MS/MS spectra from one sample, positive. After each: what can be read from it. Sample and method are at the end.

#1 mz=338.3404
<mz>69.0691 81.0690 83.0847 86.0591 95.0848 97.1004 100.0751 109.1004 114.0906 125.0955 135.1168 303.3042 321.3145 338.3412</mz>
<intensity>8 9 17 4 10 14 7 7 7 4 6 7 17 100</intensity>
<ann>"C5H9+" "C6H9+" "C6H11+" "" "C7H11+" "C7H13+" "C5H10NO+" "C8H13+" "C6H12NO+" "" "C10H15+" "C22H39+" "C22H41O+" "C22H44NO+ precursor"</ann>
ID: Tentative: FA 22:1 amide (C22H43NO, [M+H]+). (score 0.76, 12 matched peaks). Eluted at 1273 s.

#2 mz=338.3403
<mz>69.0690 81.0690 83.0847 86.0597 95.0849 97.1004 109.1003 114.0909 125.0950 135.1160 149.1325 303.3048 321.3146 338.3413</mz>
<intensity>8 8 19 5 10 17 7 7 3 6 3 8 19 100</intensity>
<ann>"C5H9+" "C6H9+" "C6H11+" "" "C7H11+" "C7H13+" "C8H13+" "C6H12NO+" "" "C10H15+" "C11H17+" "C22H39+" "C22H41O+" "C22H44NO+ precursor"</ann>
ID: [M+H]+ of C22H43NO. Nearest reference: FA 22:1 amide; the fit is partial. Double-bond position and branching are not determined. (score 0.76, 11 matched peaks). Eluted at 1285 s.

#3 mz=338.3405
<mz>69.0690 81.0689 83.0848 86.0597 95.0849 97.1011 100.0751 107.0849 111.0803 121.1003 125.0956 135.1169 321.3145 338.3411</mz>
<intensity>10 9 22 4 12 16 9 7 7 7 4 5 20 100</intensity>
<ann>"C5H9+" "C6H9+" "C6H11+" "" "C7H11+" "C7H13+" "C5H10NO+" "C8H11+" "C7H11O+" "C9H13+" "C8H13O+" "C10H15+" "C22H41O+" "C22H44NO+ precursor"</ann>
ID: [M+H]+ of C22H43NO. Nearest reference: FA 22:1 amide; the fit is partial. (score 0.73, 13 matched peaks). Eluted at 1288 s.

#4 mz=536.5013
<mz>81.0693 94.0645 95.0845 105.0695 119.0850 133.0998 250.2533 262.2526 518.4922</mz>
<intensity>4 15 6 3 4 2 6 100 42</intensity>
<ann>"C6H9+" "C6H8N+" "C7H11+" "" "" "" "" "C18H32N+" "C34H64NO2+"</ann>
ID: Likely formula C34H65NO3 ([M+H]+, ion C34H66NO3+). Confidence 0.94. Eluted at 1289 s.

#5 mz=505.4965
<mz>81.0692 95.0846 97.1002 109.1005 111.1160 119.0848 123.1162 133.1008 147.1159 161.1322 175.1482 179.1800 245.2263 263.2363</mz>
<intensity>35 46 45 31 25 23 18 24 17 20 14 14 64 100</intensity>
<ann>"C6H9+" "C7H11+" "C7H13+" "C8H13+" "C8H15+" "C9H11+" "C9H15+" "C10H13+" "C11H15+" "C12H17+" "C13H19+" "" "C18H29+" "C18H31O+"</ann>
ID: Ion formula C34H65O2+; adduct and structure open. Confidence 0.96. Eluted at 1291 s.

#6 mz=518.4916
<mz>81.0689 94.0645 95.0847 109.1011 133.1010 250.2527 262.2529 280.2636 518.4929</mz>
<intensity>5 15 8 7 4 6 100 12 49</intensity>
<ann>"C6H9+" "C6H8N+" "C7H11+" "C8H13+" "" "C17H32N+" "C18H32N+" "C18H34NO+" "C34H64NO2+ precursor"</ann>
ID: Ion formula C34H64NO2+; adduct and structure open. Confidence 1.00. Eluted at 1291 s.

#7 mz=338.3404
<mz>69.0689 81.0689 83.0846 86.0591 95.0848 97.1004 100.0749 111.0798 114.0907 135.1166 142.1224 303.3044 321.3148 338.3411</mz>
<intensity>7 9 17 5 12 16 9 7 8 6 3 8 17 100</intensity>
<ann>"C5H9+" "C6H9+" "C6H11+" "C4H8NO+" "C7H11+" "C7H13+" "C5H10NO+" "C7H11O+" "C6H12NO+" "C10H15+" "C8H16NO+" "C22H39+" "C22H41O+" "C22H44NO+ precursor"</ann>
ID: Level 3: C22H43NO | [M+H]+ | FA 22:1 amide or isomer. The chain is known only by its carbons and double bonds. Eluted at 1301 s.

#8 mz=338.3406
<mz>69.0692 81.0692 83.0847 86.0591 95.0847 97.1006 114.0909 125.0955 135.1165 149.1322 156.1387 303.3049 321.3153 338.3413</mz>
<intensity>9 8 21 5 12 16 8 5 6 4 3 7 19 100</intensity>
<ann>"C5H9+" "C6H9+" "C6H11+" "" "C7H11+" "C7H13+" "C6H12NO+" "" "C10H15+" "C11H17+" "" "C22H39+" "C22H41O+" "C22H44NO+ precursor"</ann>
ID: C22H43NO, [M+H]+: FA 22:1 amide or an isomer (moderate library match). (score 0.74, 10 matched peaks). Eluted at 1303 s.

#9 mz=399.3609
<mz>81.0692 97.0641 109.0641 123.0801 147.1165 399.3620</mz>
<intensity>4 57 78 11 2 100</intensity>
<ann>"C6H9+" "C6H9O+" "C7H9O+" "C8H11O+" "" "C28H47O+ precursor"</ann>
ID: Ion formula C28H47O+; adduct and structure open. Confidence 1.00. Eluted at 1303 s.

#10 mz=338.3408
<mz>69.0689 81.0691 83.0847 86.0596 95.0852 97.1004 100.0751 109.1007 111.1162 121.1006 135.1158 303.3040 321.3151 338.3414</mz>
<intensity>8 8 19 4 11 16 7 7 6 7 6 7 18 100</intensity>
<ann>"C5H9+" "C6H9+" "C6H11+" "" "C7H11+" "C7H13+" "C5H10NO+" "C8H13+" "C8H15+" "C9H13+" "C10H15+" "C22H39+" "C22H41O+" "C22H44NO+ precursor"</ann>
ID: [M+H]+ of C22H43NO. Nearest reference: FA 22:1 amide; the fit is partial. Eluted at 1315 s.

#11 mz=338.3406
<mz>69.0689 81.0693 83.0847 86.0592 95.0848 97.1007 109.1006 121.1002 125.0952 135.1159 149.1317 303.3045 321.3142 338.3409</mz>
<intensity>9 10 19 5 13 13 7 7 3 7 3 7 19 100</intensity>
<ann>"C5H9+" "C6H9+" "C6H11+" "" "C7H11+" "C7H13+" "C8H13+" "C9H13+" "" "C10H15+" "C11H17+" "C22H39+" "C22H41O+" "C22H44NO+ precursor"</ann>
ID: [M+H]+ of C22H43NO. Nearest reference: FA 22:1 amide; the fit is partial. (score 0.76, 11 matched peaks). Eluted at 1317 s.

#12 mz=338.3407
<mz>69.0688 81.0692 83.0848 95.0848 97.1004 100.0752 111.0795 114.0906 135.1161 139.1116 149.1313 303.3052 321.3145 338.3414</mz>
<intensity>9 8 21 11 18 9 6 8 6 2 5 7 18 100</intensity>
<ann>"C5H9+" "C6H9+" "C6H11+" "C7H11+" "C7H13+" "C5H10NO+" "" "C6H12NO+" "C10H15+" "" "C11H17+" "" "C22H41O+" "C22H44NO+ precursor"</ann>
ID: C22H43NO, [M+H]+: FA 22:1 amide or an isomer (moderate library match). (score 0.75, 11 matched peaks). Eluted at 1318 s.

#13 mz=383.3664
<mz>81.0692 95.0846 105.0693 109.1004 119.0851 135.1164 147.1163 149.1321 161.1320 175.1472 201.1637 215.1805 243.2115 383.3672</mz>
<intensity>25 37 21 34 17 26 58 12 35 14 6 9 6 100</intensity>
<ann>"C6H9+" "C7H11+" "C8H9+" "C8H13+" "C9H11+" "C10H15+" "C11H15+" "C11H17+" "C12H17+" "C13H19+" "C15H21+" "" "" "C28H47+ precursor"</ann>
ID: Ion formula C28H47+; adduct and structure open. Likely class: Steroids and steroid derivatives. Confidence 1.00. Eluted at 1326 s.

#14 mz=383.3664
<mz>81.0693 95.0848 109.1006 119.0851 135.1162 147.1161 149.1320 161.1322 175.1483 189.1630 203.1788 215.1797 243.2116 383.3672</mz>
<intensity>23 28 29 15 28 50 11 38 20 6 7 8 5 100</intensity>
<ann>"C6H9+" "C7H11+" "C8H13+" "C9H11+" "C10H15+" "C11H15+" "C11H17+" "C12H17+" "C13H19+" "C14H21+" "C15H23+" "" "" "C28H47+ precursor"</ann>
ID: Ion formula C28H47+; adduct and structure open. Likely class: Steroids and steroid derivatives. Confidence 1.00. Eluted at 1328 s.

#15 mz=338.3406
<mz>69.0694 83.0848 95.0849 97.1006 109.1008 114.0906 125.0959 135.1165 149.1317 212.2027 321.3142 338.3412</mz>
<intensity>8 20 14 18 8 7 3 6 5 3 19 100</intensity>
<ann>"C5H9+" "C6H11+" "C7H11+" "C7H13+" "C8H13+" "C6H12NO+" "" "C10H15+" "C11H17+" "" "C22H41O+" "C22H44NO+ precursor"</ann>
ID: Level 3: C22H43NO | [M+H]+ | FA 22:1 amide or isomer. Double-bond position and branching are not determined. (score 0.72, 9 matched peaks). Eluted at 1330 s.

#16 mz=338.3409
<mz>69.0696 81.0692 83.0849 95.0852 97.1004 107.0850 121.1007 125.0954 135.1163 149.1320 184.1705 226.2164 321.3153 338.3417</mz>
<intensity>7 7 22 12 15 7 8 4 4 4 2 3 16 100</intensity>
<ann>"C5H9+" "C6H9+" "C6H11+" "C7H11+" "C7H13+" "C8H11+" "C9H13+" "" "C10H15+" "C11H17+" "" "" "C22H41O+" "C22H44NO+ precursor"</ann>
ID: [M+H]+ of C22H43NO. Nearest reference: FA 22:1 amide; the fit is partial. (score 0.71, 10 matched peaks). Eluted at 1332 s.

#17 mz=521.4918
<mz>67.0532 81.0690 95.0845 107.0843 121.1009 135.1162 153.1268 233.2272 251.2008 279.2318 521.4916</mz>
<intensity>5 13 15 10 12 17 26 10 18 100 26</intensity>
<ann>"C5H7+" "C6H9+" "C7H11+" "C8H11+" "C9H13+" "C10H15+" "C10H17O+" "" "C16H27O2+" "C18H31O2+" "C34H65O3+ precursor"</ann>
ID: Best ion formula, uncertain: C34H65O3+. This ion alone may not settle the call. Confidence 0.52. Eluted at 1332 s.

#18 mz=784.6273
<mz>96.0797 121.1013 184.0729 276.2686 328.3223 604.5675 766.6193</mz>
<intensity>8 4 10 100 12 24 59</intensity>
<ann>"C6H10N+" "C9H13+" "C9H12O4+•" "C19H34N+" "" "" "C45H84NO8+"</ann>
ID: Likely formula C45H85NO9 ([M+H]+, ion C45H86NO9+). Likely class: Sphingolipids. Confidence 0.96. Eluted at 1335 s.

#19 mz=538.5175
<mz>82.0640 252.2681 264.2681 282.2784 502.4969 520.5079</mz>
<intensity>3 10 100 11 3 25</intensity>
<ann>"" "C17H34N+" "C18H34N+" "C18H36NO+" "" "C34H66NO2+"</ann>
ID: Fragments are those of a ceramide. Mass fits Cer 18:1;O2/16:0, C34H67NO3, as [M+H]+. Eluted at 1342 s.

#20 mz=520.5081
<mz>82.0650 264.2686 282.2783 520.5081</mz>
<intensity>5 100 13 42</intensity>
<ann>"C5H8N+" "C18H34N+" "C18H36NO+" "C34H66NO2+ precursor"</ann>
ID: Ion formula C34H66NO2+; adduct and structure open. Confidence 1.00. Eluted at 1342 s.

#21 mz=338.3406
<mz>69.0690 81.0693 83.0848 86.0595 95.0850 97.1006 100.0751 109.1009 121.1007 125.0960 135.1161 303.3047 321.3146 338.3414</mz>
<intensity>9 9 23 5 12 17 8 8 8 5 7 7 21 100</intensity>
<ann>"C5H9+" "C6H9+" "C6H11+" "" "C7H11+" "C7H13+" "C5H10NO+" "C8H13+" "C9H13+" "" "C10H15+" "C22H39+" "C22H41O+" "C22H44NO+ precursor"</ann>
ID: [M+H]+ of C22H43NO. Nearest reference: FA 22:1 amide; the fit is partial. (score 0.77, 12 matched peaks). Eluted at 1345 s.

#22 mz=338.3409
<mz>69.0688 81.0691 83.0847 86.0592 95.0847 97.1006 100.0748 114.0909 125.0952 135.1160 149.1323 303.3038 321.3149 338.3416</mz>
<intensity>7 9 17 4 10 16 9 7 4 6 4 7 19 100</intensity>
<ann>"C5H9+" "C6H9+" "C6H11+" "C4H8NO+" "C7H11+" "C7H13+" "C5H10NO+" "C6H12NO+" "C8H13O+" "C10H15+" "C11H17+" "C22H39+" "C22H41O+" "C22H44NO+ precursor"</ann>
ID: C22H43NO, [M+H]+: FA 22:1 amide or an isomer (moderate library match). Eluted at 1346 s.

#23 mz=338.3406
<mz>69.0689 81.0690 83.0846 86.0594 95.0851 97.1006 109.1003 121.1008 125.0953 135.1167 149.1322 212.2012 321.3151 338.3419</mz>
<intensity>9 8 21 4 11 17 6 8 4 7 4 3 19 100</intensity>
<ann>"C5H9+" "C6H9+" "C6H11+" "" "C7H11+" "C7H13+" "C8H13+" "C9H13+" "" "C10H15+" "C11H17+" "" "C22H41O+" "C22H44NO+ precursor"</ann>
ID: C22H43NO, [M+H]+: FA 22:1 amide or an isomer (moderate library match). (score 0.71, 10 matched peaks). Eluted at 1348 s.

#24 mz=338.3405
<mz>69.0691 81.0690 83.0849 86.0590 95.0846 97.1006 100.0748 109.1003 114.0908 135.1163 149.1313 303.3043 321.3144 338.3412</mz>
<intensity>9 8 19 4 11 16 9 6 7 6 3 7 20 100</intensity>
<ann>"C5H9+" "C6H9+" "C6H11+" "" "C7H11+" "C7H13+" "C5H10NO+" "C8H13+" "C6H12NO+" "C10H15+" "C11H17+" "C22H39+" "C22H41O+" "C22H44NO+ precursor"</ann>
ID: [M+H]+ of C22H43NO. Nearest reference: FA 22:1 amide; the fit is partial. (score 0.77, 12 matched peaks). Eluted at 1360 s.

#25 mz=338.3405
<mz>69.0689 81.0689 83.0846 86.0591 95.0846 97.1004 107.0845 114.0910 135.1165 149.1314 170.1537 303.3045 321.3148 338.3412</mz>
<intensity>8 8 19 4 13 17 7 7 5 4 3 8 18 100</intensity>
<ann>"C5H9+" "C6H9+" "C6H11+" "" "C7H11+" "C7H13+" "C8H11+" "C6H12NO+" "C10H15+" "C11H17+" "" "C22H39+" "C22H41O+" "C22H44NO+ precursor"</ann>
ID: [M+H]+ of C22H43NO. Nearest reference: FA 22:1 amide; the fit is partial. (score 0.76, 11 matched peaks). Eluted at 1362 s.

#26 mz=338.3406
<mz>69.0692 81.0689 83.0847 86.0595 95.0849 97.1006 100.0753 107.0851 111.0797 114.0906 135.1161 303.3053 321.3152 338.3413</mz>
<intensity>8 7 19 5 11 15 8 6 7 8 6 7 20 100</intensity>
<ann>"C5H9+" "C6H9+" "C6H11+" "C4H8NO+" "C7H11+" "C7H13+" "C5H10NO+" "C8H11+" "C7H11O+" "C6H12NO+" "C10H15+" "" "C22H41O+" "C22H44NO+ precursor"</ann>
ID: [M+H]+ of C22H43NO. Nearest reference: FA 22:1 amide; the fit is partial. Eluted at 1363 s.

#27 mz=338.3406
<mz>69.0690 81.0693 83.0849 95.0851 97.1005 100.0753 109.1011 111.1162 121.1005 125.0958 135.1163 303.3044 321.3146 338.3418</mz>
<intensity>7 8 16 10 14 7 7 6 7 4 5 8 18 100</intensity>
<ann>"C5H9+" "C6H9+" "C6H11+" "C7H11+" "C7H13+" "C5H10NO+" "C8H13+" "C8H15+" "C9H13+" "" "C10H15+" "C22H39+" "C22H41O+" "C22H44NO+ precursor"</ann>
ID: [M+H]+ of C22H43NO. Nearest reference: FA 22:1 amide; the fit is partial. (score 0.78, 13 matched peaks). Eluted at 1376 s.

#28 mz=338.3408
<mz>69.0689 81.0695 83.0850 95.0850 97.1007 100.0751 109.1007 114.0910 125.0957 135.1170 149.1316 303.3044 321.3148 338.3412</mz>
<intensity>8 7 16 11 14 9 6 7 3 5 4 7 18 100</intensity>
<ann>"C5H9+" "C6H9+" "C6H11+" "C7H11+" "C7H13+" "C5H10NO+" "C8H13+" "C6H12NO+" "" "C10H15+" "C11H17+" "C22H39+" "C22H41O+" "C22H44NO+ precursor"</ann>
ID: Level 3: C22H43NO | [M+H]+ | FA 22:1 amide or isomer. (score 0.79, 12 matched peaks). Eluted at 1377 s.

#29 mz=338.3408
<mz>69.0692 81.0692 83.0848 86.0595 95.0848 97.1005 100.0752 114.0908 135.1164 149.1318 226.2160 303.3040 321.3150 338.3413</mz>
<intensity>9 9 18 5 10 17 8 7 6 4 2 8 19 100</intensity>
<ann>"C5H9+" "C6H9+" "C6H11+" "" "C7H11+" "C7H13+" "C5H10NO+" "C6H12NO+" "C10H15+" "C11H17+" "" "C22H39+" "C22H41O+" "C22H44NO+ precursor"</ann>
ID: [M+H]+ of C22H43NO. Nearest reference: FA 22:1 amide; the fit is partial. Double-bond position and branching are not determined. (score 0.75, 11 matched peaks). Eluted at 1379 s.

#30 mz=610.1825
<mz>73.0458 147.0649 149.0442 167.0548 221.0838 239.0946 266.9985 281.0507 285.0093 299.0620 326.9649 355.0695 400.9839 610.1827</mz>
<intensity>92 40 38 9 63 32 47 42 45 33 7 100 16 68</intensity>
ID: No confident match or formula. Eluted at 1380 s.

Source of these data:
Source: Montastraea cavernosa
Instrument: impact II
Preparation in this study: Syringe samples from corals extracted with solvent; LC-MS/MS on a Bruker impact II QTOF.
Material: coral syringe sample
Treatment: probiotic paste
Dataset: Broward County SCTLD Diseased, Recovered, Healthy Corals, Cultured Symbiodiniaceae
